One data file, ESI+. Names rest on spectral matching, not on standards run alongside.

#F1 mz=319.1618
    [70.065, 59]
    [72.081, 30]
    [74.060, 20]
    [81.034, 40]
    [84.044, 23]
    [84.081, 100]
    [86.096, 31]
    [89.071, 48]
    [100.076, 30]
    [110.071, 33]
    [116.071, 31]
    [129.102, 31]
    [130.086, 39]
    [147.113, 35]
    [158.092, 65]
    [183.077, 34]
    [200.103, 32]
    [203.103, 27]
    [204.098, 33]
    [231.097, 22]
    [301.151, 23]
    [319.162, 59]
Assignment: Ion C12H23N4O6+, likely [M+H]+ of C12H22N4O6; structure open. (p = 0.95). tR 18 s.
Assigned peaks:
- 70.065 = C4H8N+
- 72.081 = C4H10N+
- 74.060 = C3H8NO+
- 81.034 = C5H5O+
- 84.044 = C4H6NO+
- 84.081 = C5H10N+
- 86.096 = C5H12N+
- 89.071 = C3H9N2O+
- 100.076 = C5H10NO+
- 110.071 = C5H8N3+
- 116.071 = C5H10NO2+
- 129.102 = C6H13N2O+
- 130.086 = C6H12NO2+
- 147.113 = C6H15N2O2+
- 158.092 = C6H12N3O2+
- 183.077 = C8H11N2O3+
- 200.103 = C8H14N3O3+
- 203.103 = C8H15N2O4+
- 204.098 = C7H14N3O4+
- 231.097 = C9H15N2O5+
- 301.151 = C12H21N4O5+
- 319.162 = C12H23N4O6+ (precursor)

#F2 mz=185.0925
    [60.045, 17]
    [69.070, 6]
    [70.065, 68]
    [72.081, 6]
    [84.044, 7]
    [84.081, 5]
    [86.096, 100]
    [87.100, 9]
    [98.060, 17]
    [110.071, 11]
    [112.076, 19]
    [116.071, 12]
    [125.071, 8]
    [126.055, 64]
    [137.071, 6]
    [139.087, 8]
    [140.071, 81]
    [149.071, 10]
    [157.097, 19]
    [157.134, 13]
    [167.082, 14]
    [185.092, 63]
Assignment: Composition C8H13N2O3+; not identified further. (p = 0.98). tR 24 s.
Candidates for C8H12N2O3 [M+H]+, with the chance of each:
- O=C1NC(CO)C(=O)N2CCCC12: 0.33
- not listed: 0.67
Assigned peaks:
- 60.045 = C2H6NO+
- 69.070 = C5H9+
- 70.065 = C4H8N+
- 72.081 = C4H10N+
- 84.044 = C4H6NO+
- 84.081 = C5H10N+
- 86.096 = C5H12N+
- 98.060 = C5H8NO+
- 112.076 = C6H10NO+
- 116.071 = C5H10NO2+
- 125.071 = C6H9N2O+
- 126.055 = C6H8NO2+
- 137.071 = C7H9N2O+
- 139.087 = C7H11N2O+
- 140.071 = C7H10NO2+
- 149.071 = C8H9N2O+
- 157.097 = C7H13N2O2+
- 167.082 = C8H11N2O2+
- 185.092 = C8H13N2O3+ (precursor)

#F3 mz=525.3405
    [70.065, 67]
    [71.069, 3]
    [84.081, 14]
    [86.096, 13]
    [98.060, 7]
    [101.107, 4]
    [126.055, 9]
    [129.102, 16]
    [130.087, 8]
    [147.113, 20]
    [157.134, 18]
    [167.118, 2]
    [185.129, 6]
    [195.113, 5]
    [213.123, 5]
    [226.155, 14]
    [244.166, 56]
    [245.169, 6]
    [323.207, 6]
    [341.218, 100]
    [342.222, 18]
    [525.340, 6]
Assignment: Ion C25H45N6O6+, likely [M+H]+ of C25H44N6O6; structure open. Class: Polypeptides. (p = 0.98). tR 23 s.
Candidates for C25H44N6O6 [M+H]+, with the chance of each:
- CCC(C)C(NC(=O)C(C)N)C(=O)N1CCCC1C(=O)N1CCCC1C(=O)NC(CCCCN)C(=O)O (in silico): 0.15
- CC(C)CC(NC(=O)C(C)N)C(=O)N1CCCC1C(=O)N1CCCC1C(=O)NC(CCCCN)C(=O)O (in silico): 0.09
- not listed: 0.76
Assigned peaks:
- 70.065 = C4H8N+
- 84.081 = C5H10N+
- 86.096 = C5H12N+
- 98.060 = C5H8NO+
- 126.055 = C6H8NO2+
- 129.102 = C6H13N2O+
- 130.087 = C6H12NO2+
- 147.113 = C6H15N2O2+
- 157.134 = C8H17N2O+
- 185.129 = C9H17N2O2+
- 195.113 = C10H15N2O2+
- 213.123 = C10H17N2O3+
- 226.155 = C11H20N3O2+
- 244.166 = C11H22N3O3+
- 323.207 = C16H27N4O3+
- 341.218 = C16H29N4O4+
- 525.340 = C25H45N6O6+ (precursor)

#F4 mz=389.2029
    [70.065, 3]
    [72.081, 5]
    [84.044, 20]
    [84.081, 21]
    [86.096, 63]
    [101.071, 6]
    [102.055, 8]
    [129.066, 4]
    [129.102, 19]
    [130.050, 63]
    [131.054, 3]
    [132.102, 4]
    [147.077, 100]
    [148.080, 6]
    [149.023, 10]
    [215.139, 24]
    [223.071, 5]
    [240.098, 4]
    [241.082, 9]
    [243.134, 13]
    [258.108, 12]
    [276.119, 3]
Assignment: Ion C16H29N4O7+, likely [M+H]+ of C16H28N4O7; structure open. (p = 0.99). tR 22 s.
Candidates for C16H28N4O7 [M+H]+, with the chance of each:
- Leu-Glu-Gln, CC(C)CC(N)C(=O)NC(CCC(=O)O)C(=O)NC(CCC(N)=O)C(=O)O: 0.09
- Ile-Glu-Gln, CCC(C)C(N)C(=O)NC(CCC(=O)O)C(=O)NC(CCC(N)=O)C(=O)O: 0.06
- not listed: 0.85
Assigned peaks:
- 72.081 = C4H10N+
- 84.044 = C4H6NO+
- 84.081 = C5H10N+
- 86.096 = C5H12N+
- 101.071 = C4H9N2O+
- 102.055 = C4H8NO2+
- 129.102 = C6H13N2O+
- 130.050 = C5H8NO3+
- 147.077 = C5H11N2O3+
- 149.023 = C8H5O3+
- 215.139 = C10H19N2O3+
- 241.082 = C10H13N2O5+
- 243.134 = C11H19N2O4+
- 258.108 = C10H16N3O5+

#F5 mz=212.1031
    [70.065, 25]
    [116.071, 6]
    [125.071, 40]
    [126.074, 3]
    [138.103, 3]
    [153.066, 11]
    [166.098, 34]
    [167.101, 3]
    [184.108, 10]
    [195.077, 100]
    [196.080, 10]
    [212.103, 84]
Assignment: Ion C9H14N3O3+, likely [M+H]+ of C9H13N3O3; structure open. (p = 0.71). tR 20 s.
Assigned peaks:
- 70.065 = C4H8N+
- 116.071 = C5H10NO2+
- 125.071 = C6H9N2O+
- 153.066 = C7H9N2O2+
- 166.098 = C8H12N3O+
- 184.108 = C8H14N3O2+
- 195.077 = C9H11N2O3+
- 212.103 = C9H14N3O3+ (precursor)

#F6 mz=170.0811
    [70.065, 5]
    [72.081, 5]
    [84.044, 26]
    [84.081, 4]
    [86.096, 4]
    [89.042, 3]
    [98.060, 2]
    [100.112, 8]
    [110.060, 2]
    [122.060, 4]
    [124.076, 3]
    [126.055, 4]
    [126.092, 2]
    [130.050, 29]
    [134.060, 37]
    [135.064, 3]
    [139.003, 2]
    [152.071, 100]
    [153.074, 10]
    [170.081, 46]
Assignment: Ion C8H12NO3+, likely [M+H]+ of C8H11NO3; structure open. (p = 0.96). tR 18 s.
Candidates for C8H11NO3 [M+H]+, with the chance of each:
- pyridoxine, Cc1ncc(CO)c(CO)c1O: 0.36
- not listed: 0.64
Assigned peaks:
- 70.065 = C4H8N+
- 72.081 = C4H10N+
- 84.044 = C4H6NO+
- 86.096 = C5H12N+
- 126.055 = C6H8NO2+
- 130.050 = C5H8NO3+
- 134.060 = C8H8NO+
- 152.071 = C8H10NO2+
- 170.081 = C8H12NO3+ (precursor)

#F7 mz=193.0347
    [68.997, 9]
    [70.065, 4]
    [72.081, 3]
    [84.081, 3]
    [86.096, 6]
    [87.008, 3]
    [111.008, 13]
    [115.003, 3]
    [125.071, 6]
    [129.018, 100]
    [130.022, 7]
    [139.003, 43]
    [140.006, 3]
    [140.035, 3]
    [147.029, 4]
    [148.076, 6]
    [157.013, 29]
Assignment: Level 2: Citric acid | C6H8O7 | [M+H]+ | O=C(O)CC(O)(CC(=O)O)C(=O)O. tR 20 s.
Assigned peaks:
- 68.997 = C3HO2+
- 87.008 = C3H3O3+
- 111.008 = C5H3O3+
- 115.003 = C4H3O4+
- 129.018 = C5H5O4+
- 147.029 = C5H7O5+
- 157.013 = C6H5O5+

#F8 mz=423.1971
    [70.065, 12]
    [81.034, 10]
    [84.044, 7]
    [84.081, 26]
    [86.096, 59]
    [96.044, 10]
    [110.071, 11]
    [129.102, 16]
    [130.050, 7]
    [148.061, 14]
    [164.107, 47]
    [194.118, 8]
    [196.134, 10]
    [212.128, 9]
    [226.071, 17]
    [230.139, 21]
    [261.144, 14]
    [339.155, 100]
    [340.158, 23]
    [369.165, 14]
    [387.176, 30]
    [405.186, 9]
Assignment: Ion C17H31N2O10+, likely [M+H]+ of C17H30N2O10; structure open. Class: Carboxylic acids and derivatives. (p = 0.95). tR 25 s.
Candidates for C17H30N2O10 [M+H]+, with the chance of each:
- N-Fructosyl isoleucylglutamate, CCC(C)C(NCC1(O)OCC(O)C(O)C1O)C(=O)NC(CCC(=O)O)C(=O)O: 0.14
- CC(C)CC(NCC(=O)C(O)C(O)C(O)CO)C(=O)NC(CCC(=O)O)C(=O)O (in silico): 0.10
- not listed: 0.76
Assigned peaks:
- 70.065 = C4H8N+
- 81.034 = C5H5O+
- 84.044 = C4H6NO+
- 84.081 = C5H10N+
- 86.096 = C5H12N+
- 96.044 = C5H6NO+
- 129.102 = C6H13N2O+
- 130.050 = C5H8NO3+
- 148.061 = C5H10NO4+
- 164.107 = C10H14NO+
- 194.118 = C11H16NO2+
- 196.134 = C11H18NO2+
- 212.128 = C11H18NO3+
- 226.071 = C10H12NO5+
- 230.139 = C11H20NO4+
- 261.144 = C11H21N2O5+
- 339.155 = C16H23N2O6+
- 369.165 = C17H25N2O7+
- 387.176 = C17H27N2O8+
- 405.186 = C17H29N2O9+

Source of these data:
Source: Lactobacillus gasseri
MS platform: Q Exactive
Preparation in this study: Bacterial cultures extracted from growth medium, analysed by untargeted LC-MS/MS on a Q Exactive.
Sample metadata: material: bacterial culture; strain: G000014425 | Lactobacillus gasseri MV-22; treatment: no bile acids (control); time: 72 h
Study: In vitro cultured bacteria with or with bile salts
